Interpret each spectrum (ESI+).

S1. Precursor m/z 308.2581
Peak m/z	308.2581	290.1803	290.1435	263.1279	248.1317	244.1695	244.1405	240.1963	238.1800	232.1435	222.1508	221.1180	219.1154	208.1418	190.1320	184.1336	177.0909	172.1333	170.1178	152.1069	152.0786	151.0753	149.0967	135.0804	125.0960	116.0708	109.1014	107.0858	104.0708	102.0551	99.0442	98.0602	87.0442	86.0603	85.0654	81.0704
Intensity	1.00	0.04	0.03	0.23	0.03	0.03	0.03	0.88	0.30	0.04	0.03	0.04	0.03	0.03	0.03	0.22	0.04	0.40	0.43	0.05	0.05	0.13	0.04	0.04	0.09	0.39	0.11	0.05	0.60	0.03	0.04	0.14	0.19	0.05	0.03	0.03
ann	precursor	-	-	-	-	-	-	C14H26NO2+ (loss of C5H8)	C14H24NO2+ (loss of C5H10)	-	-	-	-	-	-	C10H18NO2+	-	C9H18NO2+	C9H16NO2+	C9H14NO+	-	C9H11O2+	-	C9H11O+	C8H13O+	C5H10NO2+	C8H13+	C8H11+	C4H10NO2+	-	C5H7O2+	C5H8NO+	C4H7O2+	C4H8NO+	-	-
ID: The ion is C19H34NO2+. RT = 421 s

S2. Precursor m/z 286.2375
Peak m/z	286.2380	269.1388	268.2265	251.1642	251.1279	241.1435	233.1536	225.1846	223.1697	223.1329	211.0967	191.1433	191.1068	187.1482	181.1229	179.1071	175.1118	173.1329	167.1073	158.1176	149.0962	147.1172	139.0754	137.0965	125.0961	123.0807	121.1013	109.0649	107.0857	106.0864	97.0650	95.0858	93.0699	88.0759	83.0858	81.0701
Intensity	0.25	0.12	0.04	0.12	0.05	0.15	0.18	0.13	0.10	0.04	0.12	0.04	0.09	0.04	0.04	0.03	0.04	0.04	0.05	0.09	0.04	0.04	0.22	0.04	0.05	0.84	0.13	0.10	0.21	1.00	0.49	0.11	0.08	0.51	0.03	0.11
ann	precursor	-	-	-	-	-	-	C14H25O2+ (loss of C2H7NO)	C14H23O2+ (loss of C2H9NO)	-	-	-	-	-	-	-	-	-	-	C8H16NO2+	-	-	C8H11O2+	C9H13O+	C8H13O+	C8H11O+	C9H13+	C7H9O+	C8H11+	C4H12NO2+	C6H9O+	C7H11+	C7H9+	C4H10NO+	-	C6H9+
ID: The ion is C16H32NO3+. RT = 406 s

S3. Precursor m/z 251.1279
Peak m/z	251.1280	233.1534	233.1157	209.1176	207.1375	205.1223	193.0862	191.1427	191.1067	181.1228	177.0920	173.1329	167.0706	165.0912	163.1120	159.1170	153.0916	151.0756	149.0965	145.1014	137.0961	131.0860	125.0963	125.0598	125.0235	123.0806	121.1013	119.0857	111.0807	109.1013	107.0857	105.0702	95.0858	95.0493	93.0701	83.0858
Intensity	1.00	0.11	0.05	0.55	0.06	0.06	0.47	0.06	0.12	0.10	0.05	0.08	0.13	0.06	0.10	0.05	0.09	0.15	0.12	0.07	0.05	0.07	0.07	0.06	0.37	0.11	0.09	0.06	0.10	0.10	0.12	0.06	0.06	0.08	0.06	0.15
ann	precursor	-	-	C12H17O3+ (loss of C2H2O)	C13H19O2+ (loss of CO2)	C13H17O2+ (loss of CH2O2)	C11H13O3+ (loss of C3H6O)	-	C12H15O2+ (loss of C2H4O2)	C11H17O2+ (loss of C3H2O2)	C11H13O2+ (loss of C3H6O2)	C13H17+ (loss of CH2O4)	C9H11O3+ (loss of C5H8O)	C10H13O2+ (loss of C4H6O2)	C11H15O+ (loss of C3H4O3)	C12H15+ (loss of C2H4O4)	C9H13O2+ (loss of C5H6O2)	C9H11O2+	C10H13O+	C11H13+	C9H13O+	C10H11+	C8H13O+	C7H9O2+	C6H5O3+	C8H11O+	C9H13+	C9H11+	C7H11O+	C8H13+	C8H11+	C8H9+	C7H11+	C6H7O+	C7H9+	C6H11+
ID: The ion is C14H19O4+. RT = 419 s

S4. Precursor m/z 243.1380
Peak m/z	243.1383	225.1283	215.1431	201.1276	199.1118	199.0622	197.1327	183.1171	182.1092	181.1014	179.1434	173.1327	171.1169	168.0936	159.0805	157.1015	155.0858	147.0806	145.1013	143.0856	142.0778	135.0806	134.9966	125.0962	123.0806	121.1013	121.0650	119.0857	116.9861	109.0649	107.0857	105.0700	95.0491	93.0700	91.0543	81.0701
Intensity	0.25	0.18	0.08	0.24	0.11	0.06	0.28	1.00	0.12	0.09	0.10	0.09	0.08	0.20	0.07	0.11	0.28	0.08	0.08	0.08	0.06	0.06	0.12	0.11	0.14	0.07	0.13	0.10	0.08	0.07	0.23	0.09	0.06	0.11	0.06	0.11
ann	precursor	C16H17O+ (loss of H2O)	C15H19O+ (loss of CO)	C14H17O+ (loss of C2H2O)	C14H15O+ (loss of C2H4O)	-	C15H17+ (loss of CH2O2)	C14H15+ (loss of C2H4O2)	C14H14+•	C14H13+ (loss of C2H6O2)	-	C13H17+ (loss of C3H2O2)	C13H15+ (loss of C3H4O2)	C13H12+•	C11H11O+ (loss of C5H8O)	C12H13+ (loss of C4H6O2)	C12H11+ (loss of C4H8O2)	C10H11O+ (loss of C6H8O)	C11H13+ (loss of C5H6O2)	C11H11+	-	C9H11O+	-	C8H13O+	C8H11O+	C9H13+	C8H9O+	C9H11+	-	C7H9O+	C8H11+	C8H9+	C6H7O+	C7H9+	C7H7+	C6H9+
ID: The ion is C16H19O2+. RT = 427 s

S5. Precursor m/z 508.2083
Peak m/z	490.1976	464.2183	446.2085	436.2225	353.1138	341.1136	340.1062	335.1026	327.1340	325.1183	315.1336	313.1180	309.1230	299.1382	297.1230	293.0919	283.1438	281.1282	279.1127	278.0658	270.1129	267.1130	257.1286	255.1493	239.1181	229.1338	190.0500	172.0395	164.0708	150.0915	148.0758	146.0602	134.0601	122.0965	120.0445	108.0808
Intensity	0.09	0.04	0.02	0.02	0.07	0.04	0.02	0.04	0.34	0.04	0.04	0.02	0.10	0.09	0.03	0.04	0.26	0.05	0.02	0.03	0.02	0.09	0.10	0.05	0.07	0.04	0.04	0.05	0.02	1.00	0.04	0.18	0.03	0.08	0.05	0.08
ann	C27H28N3O6+ (loss of H2O)	-	-	-	C19H17N2O5+	C18H17N2O5+	-	-	C18H19N2O4+	C18H17N2O4+	-	-	C18H17N2O3+	-	-	-	C17H19N2O2+	C17H17N2O2+	-	-	-	C16H15N2O2+	C15H17N2O2+	C16H19N2O+	C15H15N2O+	-	C10H8NO3+	C10H6NO2+	-	C9H12NO+	C9H10NO+	C9H8NO+	-	C8H12N+	C7H6NO+	C7H10N+
ID: Ion C27H30N3O7+, likely [M+H]+ of C27H29N3O7; structure open. RT = 425 s

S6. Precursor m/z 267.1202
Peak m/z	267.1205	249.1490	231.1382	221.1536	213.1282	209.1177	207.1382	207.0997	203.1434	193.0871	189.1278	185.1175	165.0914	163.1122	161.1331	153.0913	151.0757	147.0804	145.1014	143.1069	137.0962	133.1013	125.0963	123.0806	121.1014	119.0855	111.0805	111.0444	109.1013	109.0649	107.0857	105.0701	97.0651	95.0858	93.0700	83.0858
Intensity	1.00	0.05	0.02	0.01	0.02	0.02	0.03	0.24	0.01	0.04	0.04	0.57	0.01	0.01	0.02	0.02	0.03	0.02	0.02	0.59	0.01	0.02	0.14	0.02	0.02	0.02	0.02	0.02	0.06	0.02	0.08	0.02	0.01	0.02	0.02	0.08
ann	precursor	-	-	-	-	-	-	C10H16NaO3+ (loss of C2H4O2)	-	C11H13O3+ (loss of CH7NaO2)	-	C10H17O3+ (loss of C2H3NaO2)	-	-	-	-	C9H11O2+	-	-	C8H15O2+	-	-	C8H13O+	-	-	-	-	C6H7O2+	C8H13+	-	C8H11+	-	-	-	-	C6H11+
ID: Ion C12H20NaO5+, likely [M+Na]+ of C12H20O5; structure open. RT = 407 s

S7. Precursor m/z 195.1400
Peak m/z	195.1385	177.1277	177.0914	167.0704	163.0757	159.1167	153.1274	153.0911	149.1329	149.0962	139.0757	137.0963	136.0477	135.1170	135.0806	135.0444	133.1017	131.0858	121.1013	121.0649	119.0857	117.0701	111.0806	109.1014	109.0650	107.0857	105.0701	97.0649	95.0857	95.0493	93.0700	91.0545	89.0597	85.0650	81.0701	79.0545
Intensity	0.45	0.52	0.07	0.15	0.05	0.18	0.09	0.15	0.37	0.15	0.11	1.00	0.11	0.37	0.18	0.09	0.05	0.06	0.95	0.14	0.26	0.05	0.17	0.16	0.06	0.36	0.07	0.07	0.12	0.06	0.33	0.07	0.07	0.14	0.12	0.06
ann	precursor	C12H17O+ (loss of H2O)	-	-	-	C12H15+ (loss of 2 H2O)	C10H17O+ (loss of C2H2O)	C9H13O2+ (loss of C3H6)	C11H17+ (loss of CH2O2)	C10H13O+ (loss of C2H6O)	C8H11O2+ (loss of C4H8)	C9H13O+ (loss of C3H6O)	-	C10H15+ (loss of C2H4O2)	C9H11O+ (loss of C3H8O)	-	C10H13+ (loss of C2H6O2)	C10H11+ (loss of C2H8O2)	C9H13+ (loss of C3H6O2)	C8H9O+ (loss of C4H10O)	C9H11+ (loss of C3H8O2)	C9H9+ (loss of C3H10O2)	C7H11O+ (loss of C5H8O)	C8H13+ (loss of C4H6O2)	C7H9O+ (loss of C5H10O)	C8H11+ (loss of C4H8O2)	C8H9+ (loss of C4H10O2)	C6H9O+ (loss of C6H10O)	C7H11+	C6H7O+	C7H9+	C7H7+	-	C5H9O+	C6H9+	C6H7+
ID: The ion is C12H19O2+. RT = 410 s

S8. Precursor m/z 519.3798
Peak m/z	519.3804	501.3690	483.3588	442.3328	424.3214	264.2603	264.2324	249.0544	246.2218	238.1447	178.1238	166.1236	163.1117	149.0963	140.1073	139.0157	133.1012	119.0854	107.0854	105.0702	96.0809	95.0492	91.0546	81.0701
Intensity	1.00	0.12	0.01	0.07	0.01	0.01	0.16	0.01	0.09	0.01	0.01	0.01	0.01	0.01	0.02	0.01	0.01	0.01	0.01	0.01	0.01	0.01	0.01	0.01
ann	precursor	C30H49N2O4+ (loss of H2O)	C30H47N2O3+ (loss of 2 H2O)	C28H44NO3+ (loss of C2H7NO2)	C28H42NO2+ (loss of C2H9NO3)	-	C17H30NO+	-	C17H28N+	C13H20NO3+	-	C10H16NO+	C11H15O+	-	C8H14NO+	-	-	C9H11+	-	-	C6H10N+	-	-	-
ID: The ion is C30H51N2O5+. RT = 414 s

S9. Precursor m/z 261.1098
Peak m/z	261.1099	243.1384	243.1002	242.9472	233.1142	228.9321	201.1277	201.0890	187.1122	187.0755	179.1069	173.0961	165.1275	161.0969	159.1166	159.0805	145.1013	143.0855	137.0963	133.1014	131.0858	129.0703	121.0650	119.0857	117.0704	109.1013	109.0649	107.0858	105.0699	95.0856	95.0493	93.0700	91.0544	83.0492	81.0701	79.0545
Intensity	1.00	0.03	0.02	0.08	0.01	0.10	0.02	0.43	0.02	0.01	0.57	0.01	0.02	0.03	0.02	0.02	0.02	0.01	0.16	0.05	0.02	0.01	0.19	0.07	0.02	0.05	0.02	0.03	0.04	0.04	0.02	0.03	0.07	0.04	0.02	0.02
ann	precursor	-	-	-	-	-	-	C11H14NaO2+ (loss of C2H4O2)	-	-	C11H15O2+ (loss of C2H3NaO2)	-	-	C11H13O+	-	-	-	-	C9H13O+	C10H13+	-	-	C8H9O+	C9H11+	-	C8H13+	-	C8H11+	C8H9+	C7H11+	-	C7H9+	C7H7+	C5H7O+	-	-
ID: Ion C13H18NaO4+, likely [M+Na]+ of C13H18O4; structure open. RT = 418 s

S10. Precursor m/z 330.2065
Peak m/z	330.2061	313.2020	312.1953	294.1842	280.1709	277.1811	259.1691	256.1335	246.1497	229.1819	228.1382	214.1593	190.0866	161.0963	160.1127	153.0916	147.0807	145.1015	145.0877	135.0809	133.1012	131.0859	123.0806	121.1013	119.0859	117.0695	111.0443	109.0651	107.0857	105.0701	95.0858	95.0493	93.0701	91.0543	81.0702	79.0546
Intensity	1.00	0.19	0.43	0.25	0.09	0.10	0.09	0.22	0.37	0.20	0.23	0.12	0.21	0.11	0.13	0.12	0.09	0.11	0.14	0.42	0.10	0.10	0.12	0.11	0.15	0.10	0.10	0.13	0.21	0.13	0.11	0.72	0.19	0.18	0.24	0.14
ann	precursor	-	C20H26NO2+ (loss of H2O)	-	C19H22NO+ (loss of CH6O2)	C17H25O3+ (loss of C3H3N)	C17H23O2+ (loss of C3H5NO)	C16H18NO2+ (loss of C4H10O)	C15H20NO2+ (loss of C5H8O)	C16H23N+•	C15H18NO+	C15H20N+	C11H12NO2+	C11H13O+	C11H14N+	C9H13O2+	C10H11O+	C11H13+	-	C9H11O+	C10H13+	C10H11+	C8H11O+	C9H13+	C9H11+	C9H9+	C6H7O2+	C7H9O+	C8H11+	C8H9+	C7H11+	C6H7O+	C7H9+	C7H7+	C6H9+	C6H7+
ID: The ion is C20H28NO3+. RT = 409 s.
Structure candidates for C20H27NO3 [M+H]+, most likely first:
0.14 Trilostane, CC12CCC3C(CCC45OC4C(O)=C(C#N)CC35C)C1CCC2O
0.86 other

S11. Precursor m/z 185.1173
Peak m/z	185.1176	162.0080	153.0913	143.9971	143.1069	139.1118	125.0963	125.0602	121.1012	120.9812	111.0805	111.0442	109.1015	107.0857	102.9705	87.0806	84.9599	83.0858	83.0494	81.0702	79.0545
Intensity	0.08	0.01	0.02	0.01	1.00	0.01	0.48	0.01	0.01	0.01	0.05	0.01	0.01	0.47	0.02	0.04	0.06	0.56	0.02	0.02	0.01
ann	precursor	-	-	-	C8H15O2+ (loss of C2H2O)	-	C8H13O+ (loss of C2H4O2)	-	-	-	C7H11O+ (loss of C3H6O2)	-	-	C8H11+ (loss of C2H6O3)	-	-	-	C6H11+	-	-	-
ID: The ion is C10H17O3+. RT = 407 s

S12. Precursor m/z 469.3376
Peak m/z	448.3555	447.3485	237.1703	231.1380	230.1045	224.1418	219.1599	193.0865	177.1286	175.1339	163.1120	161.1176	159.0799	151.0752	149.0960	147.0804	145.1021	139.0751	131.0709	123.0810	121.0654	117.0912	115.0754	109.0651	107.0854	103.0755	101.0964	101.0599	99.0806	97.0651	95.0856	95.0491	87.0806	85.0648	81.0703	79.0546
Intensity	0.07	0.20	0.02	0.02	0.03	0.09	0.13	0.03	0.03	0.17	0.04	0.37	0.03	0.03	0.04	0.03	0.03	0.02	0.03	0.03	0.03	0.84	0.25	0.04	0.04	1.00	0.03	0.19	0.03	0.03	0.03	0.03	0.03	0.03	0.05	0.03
ann	-	-	-	-	-	-	C11H23O4+	-	-	C9H19O3+	C11H15O+	C8H17O3+	-	-	-	-	-	-	-	-	-	C6H13O2+	C6H11O2+	-	C8H11+	C5H11O2+	-	C5H9O2+	-	-	-	-	-	-	C6H9+	-
ID: Ion C23H49O9+, likely [M+H]+ of C23H48O9; structure open. RT = 424 s.
Structure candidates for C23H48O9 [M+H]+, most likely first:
0.10 CCOCC(O)COC(C)COC(C)COC(C)COC(C)COC(C)COC(C)CO
0.09 CC(O)COC(C)COC(C)COC(C)COC(C)COC(C)COC(C)COCCO (in silico)
0.07 CC(CO)OCC(C)OCC(C)OCC(C)OCC(C)OCC(C)OCC(C)OCCO (in silico)
0.74 other

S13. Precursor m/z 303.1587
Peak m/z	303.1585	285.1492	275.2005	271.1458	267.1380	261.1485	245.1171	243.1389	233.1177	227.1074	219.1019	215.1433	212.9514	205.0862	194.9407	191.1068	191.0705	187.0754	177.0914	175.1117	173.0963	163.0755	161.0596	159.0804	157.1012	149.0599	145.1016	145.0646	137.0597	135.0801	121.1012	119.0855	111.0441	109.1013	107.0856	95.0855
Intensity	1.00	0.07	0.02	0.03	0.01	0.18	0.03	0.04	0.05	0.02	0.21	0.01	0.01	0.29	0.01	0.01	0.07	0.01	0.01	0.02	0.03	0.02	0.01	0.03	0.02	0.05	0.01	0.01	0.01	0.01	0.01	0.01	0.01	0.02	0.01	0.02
ann	precursor	C18H21O3+ (loss of H2O)	-	-	-	C16H21O3+ (loss of C2H2O)	C15H17O3+ (loss of C3H6O)	C16H19O2+ (loss of C2H4O2)	C14H17O3+ (loss of C4H6O)	C15H15O2+ (loss of C3H8O2)	C13H15O3+ (loss of C5H8O)	C15H19O+ (loss of C3H4O3)	-	C12H13O3+ (loss of C6H10O)	-	C12H15O2+	C11H11O3+	-	C11H13O2+	C12H15O+	C12H13O+	C10H11O2+	-	C11H11O+	C12H13+	C9H9O2+	C11H13+	-	C8H9O2+	C9H11O+	-	C9H11+	C6H7O2+	C8H13+	C8H11+	C7H11+
ID: Tentative composition C18H23O4+. RT = 419 s

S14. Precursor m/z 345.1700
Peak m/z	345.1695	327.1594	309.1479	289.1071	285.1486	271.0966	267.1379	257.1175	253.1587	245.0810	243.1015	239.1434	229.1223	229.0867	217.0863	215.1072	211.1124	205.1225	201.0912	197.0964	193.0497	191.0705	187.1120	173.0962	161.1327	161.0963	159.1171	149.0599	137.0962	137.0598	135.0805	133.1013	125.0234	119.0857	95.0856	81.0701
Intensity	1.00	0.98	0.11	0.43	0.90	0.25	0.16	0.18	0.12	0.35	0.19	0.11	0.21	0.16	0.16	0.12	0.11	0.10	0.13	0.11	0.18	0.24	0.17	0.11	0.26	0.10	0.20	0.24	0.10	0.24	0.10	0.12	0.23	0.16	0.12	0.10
ann	precursor	C20H23O4+ (loss of H2O)	C20H21O3+ (loss of 2 H2O)	C16H17O5+ (loss of C4H8)	C18H21O3+ (loss of C2H4O2)	C16H15O4+ (loss of C4H10O)	C18H19O2+ (loss of C2H6O3)	C16H17O3+ (loss of C4H8O2)	C18H21O+ (loss of C2H4O4)	C14H13O4+	C15H15O3+	C17H19O+	C15H17O2+	C14H13O3+	C13H13O3+	C14H15O2+	C15H15O+	C13H17O2+	C13H13O2+	C14H13O+	C10H9O4+	C11H11O3+	C13H15O+	C12H13O+	C12H17+	C11H13O+	C12H15+	C9H9O2+	C9H13O+	C8H9O2+	C9H11O+	C10H13+	C6H5O3+	C9H11+	C7H11+	C6H9+
ID: The ion is C20H25O5+. RT = 409 s

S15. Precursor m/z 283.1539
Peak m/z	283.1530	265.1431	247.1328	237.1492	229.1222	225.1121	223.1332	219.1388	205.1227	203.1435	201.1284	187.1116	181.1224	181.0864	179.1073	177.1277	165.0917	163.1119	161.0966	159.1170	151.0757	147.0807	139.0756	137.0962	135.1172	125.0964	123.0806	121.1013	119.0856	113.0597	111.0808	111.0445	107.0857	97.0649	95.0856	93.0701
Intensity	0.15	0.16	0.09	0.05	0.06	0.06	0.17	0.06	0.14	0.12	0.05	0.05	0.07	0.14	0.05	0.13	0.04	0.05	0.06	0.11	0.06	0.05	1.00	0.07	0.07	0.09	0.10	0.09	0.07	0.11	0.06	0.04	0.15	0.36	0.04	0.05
ann	precursor	C15H21O4+ (loss of H2O)	C15H19O3+ (loss of 2 H2O)	C14H21O3+ (loss of CH2O2)	C15H17O2+ (loss of 3 H2O)	C12H17O4+ (loss of C3H6O)	C13H19O3+ (loss of C2H4O2)	C14H19O2+ (loss of CH2O2 + H2O)	C13H17O2+ (loss of C2H6O3)	C14H19O+ (loss of CH4O4)	C14H17O+ (loss of CH6O4)	C13H15O+ (loss of C2H8O4)	C11H17O2+	C10H13O3+	C11H15O2+	C12H17O+	C10H13O2+	C11H15O+	C11H13O+	C12H15+	C9H11O2+	C10H11O+	C8H11O2+	C9H13O+	C10H15+	C8H13O+	C8H11O+	C9H13+	C9H11+	C6H9O2+	C7H11O+	C6H7O2+	C8H11+	C6H9O+	C7H11+	C7H9+
ID: The ion is C15H23O5+. RT = 410 s

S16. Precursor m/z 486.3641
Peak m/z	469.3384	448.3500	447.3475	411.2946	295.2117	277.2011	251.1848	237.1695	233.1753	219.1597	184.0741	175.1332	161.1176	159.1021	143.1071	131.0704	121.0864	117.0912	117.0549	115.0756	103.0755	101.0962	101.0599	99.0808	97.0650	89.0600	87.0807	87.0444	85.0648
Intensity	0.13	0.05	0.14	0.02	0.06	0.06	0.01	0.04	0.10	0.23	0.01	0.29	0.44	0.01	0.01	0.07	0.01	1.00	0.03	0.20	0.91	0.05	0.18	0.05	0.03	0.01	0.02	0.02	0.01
ann	C23H49O9+ (loss of NH3)	-	-	-	C14H31O6+	-	-	-	C12H25O4+	C11H23O4+	-	C9H19O3+	C8H17O3+	-	-	C6H11O3+	-	C6H13O2+	-	C6H11O2+	C5H11O2+	C6H13O+	C5H9O2+	C6H11O+	-	-	-	-	-
ID: Ion C23H52NO9+, likely [M+NH4]+ of C23H48O9; structure open. RT = 424 s

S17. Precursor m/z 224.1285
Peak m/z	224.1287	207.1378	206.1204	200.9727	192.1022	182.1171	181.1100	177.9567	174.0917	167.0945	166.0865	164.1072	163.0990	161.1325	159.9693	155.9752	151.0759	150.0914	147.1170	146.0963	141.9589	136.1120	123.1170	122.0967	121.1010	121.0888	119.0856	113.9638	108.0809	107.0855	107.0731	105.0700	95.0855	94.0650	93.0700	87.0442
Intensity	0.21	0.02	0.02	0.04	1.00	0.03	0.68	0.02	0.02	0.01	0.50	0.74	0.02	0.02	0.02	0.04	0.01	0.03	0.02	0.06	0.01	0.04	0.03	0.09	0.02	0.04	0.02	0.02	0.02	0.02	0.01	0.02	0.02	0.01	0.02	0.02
ann	precursor	-	-	-	C11H14NO2+ (loss of CH4O)	-	C10H15NO2+•	-	-	-	C9H12NO2+ (loss of C3H6O)	C10H14NO+ (loss of C2H4O2)	-	-	-	-	-	-	-	C10H12N+ (loss of C2H6O3)	-	-	-	C8H12N+	-	-	-	-	-	-	-	-	-	-	-	-
ID: The ion is C12H18NO3+. RT = 409 s

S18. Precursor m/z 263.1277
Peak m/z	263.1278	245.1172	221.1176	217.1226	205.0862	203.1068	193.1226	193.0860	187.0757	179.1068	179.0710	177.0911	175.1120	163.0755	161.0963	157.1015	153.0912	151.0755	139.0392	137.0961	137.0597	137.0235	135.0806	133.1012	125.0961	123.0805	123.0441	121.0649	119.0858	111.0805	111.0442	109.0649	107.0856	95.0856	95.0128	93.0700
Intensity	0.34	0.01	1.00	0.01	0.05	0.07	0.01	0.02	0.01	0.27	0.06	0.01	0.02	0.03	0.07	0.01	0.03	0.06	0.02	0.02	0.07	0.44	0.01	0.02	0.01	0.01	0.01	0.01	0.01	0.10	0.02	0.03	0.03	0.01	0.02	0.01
ann	precursor	-	C13H17O3+ (loss of C2H2O)	-	C12H13O3+ (loss of C3H6O)	C13H15O2+ (loss of C2H4O2)	-	-	-	C11H15O2+ (loss of C4H4O2)	C10H11O3+ (loss of C5H8O)	-	-	-	C11H13O+	-	-	C9H11O2+	-	-	C8H9O2+	C7H5O3+	-	-	-	-	-	-	-	C7H11O+	-	-	-	-	-	-
ID: The ion is C15H19O4+. RT = 427 s

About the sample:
Sample origin: Pseudo-nitzschia hasleana
Instrument: Q-Exactive
Sample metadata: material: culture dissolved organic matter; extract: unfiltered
Project: Pseudonitzschia Metabolomes
